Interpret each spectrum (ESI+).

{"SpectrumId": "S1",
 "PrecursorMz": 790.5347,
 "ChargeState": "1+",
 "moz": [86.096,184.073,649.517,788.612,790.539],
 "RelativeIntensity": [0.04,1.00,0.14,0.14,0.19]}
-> Composition C45H77NO8P+; not identified further. Likely class: Glycerophospholipids. Estimated probability 1.00. It comes off at 20.2 min.
Assigned peaks: 790.539: precursor; 649.517: C43H69O4+ (loss of C2H8NO4P); 86.096: C5H12N+

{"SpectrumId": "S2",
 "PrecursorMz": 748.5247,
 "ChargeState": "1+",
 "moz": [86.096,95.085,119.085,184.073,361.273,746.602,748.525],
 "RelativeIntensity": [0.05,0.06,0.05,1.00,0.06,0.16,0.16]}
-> Ion formula probably C43H75NO7P+. Estimated probability 0.77. It comes off at 20.2 min.
Assigned peaks: 748.525: precursor; 361.273: C23H37O3+; 119.085: C9H11+; 95.085: C7H11+; 86.096: C5H12N+

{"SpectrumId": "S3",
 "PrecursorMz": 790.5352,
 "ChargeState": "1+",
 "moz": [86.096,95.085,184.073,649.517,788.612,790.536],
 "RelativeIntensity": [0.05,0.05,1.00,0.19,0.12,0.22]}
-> Composition C45H77NO8P+; not identified further. Likely class: Glycerophospholipids. Estimated probability 1.00. It comes off at 20.2 min.
Assigned peaks: 790.536: precursor; 649.517: C43H69O4+ (loss of C2H8NO4P); 95.085: C7H11+; 86.096: C5H12N+

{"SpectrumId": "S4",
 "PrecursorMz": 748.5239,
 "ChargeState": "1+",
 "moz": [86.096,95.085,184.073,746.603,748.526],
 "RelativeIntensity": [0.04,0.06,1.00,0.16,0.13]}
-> Composition C43H75NO7P+; not identified further. Estimated probability 0.96. It comes off at 20.2 min.
Assigned peaks: 748.526: precursor; 95.085: C7H11+; 86.096: C5H12N+

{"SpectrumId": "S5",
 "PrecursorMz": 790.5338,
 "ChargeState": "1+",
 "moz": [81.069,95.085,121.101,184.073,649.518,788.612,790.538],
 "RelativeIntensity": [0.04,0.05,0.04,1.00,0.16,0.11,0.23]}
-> Composition C45H77NO8P+; not identified further. Likely class: Glycerophospholipids. Estimated probability 0.99. It comes off at 20.3 min.
Assigned peaks: 790.538: precursor; 649.518: C43H69O4+ (loss of C2H8NO4P); 121.101: C9H13+; 95.085: C7H11+; 81.069: C6H9+

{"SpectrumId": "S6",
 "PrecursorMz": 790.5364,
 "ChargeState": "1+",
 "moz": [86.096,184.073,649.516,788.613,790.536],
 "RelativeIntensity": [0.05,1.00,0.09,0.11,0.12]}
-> Composition C45H77NO8P+; not identified further. Estimated probability 1.00. It comes off at 20.5 min.
Assigned peaks: 790.536: precursor; 649.516: C43H69O4+ (loss of C2H8NO4P); 86.096: C5H12N+

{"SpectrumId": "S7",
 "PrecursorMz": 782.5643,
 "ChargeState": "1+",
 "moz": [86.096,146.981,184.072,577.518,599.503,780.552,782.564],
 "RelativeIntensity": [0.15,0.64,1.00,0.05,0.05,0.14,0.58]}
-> Composition C42H82NNaO8P+; not identified further. Estimated probability 0.95. It comes off at 20.7 min.
Assigned peaks: 782.564: precursor; 599.503: C39H67O4+ (loss of C3H15NNaO4P); 577.518: C37H69O4+; 146.981: C2H5NaO4P+; 86.096: C5H12N+

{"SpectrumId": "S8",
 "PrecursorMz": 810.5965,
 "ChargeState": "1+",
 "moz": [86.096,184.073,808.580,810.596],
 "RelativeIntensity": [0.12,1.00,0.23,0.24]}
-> Likely formula C46H84NO8P ([M+H]+, ion C46H85NO8P+). Estimated probability 0.94. It comes off at 20.9 min.
Assigned peaks: 810.596: precursor; 86.096: C5H12N+

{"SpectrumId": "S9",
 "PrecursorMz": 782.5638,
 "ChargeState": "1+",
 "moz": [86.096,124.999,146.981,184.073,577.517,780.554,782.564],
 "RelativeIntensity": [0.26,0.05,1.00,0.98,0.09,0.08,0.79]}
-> Composition C42H82NNaO8P+; not identified further. Likely class: Glycerophospholipids. Estimated probability 0.95. It comes off at 21.2 min.
Assigned peaks: 782.564: precursor; 577.517: C37H69O4+; 146.981: C2H5NaO4P+; 86.096: C5H12N+

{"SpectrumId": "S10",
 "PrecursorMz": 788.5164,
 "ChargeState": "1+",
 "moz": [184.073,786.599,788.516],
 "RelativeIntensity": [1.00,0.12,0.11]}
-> Composition C43H76NNaO8P+; not identified further. This ion alone may not settle the call. Estimated probability 0.96. It comes off at 21.3 min.

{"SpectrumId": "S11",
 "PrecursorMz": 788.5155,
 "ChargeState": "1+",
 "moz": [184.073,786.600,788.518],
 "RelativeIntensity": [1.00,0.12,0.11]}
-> Composition C43H76NNaO8P+; not identified further. This ion alone may not settle the call. Estimated probability 0.97. It comes off at 21.3 min.

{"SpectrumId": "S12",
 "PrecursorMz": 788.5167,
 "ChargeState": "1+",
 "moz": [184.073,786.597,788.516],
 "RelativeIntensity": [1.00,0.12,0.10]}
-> Composition C43H76NNaO8P+; not identified further. This ion alone may not settle the call. Estimated probability 0.96. It comes off at 21.3 min.

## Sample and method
Organism: Mus musculus
Mass spectrometer: impact II
Preparation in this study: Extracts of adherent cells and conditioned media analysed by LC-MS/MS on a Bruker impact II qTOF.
Material: cells
Time: 24 h post exposure
Treatment: unexposed control
Strain: LA-4
Project: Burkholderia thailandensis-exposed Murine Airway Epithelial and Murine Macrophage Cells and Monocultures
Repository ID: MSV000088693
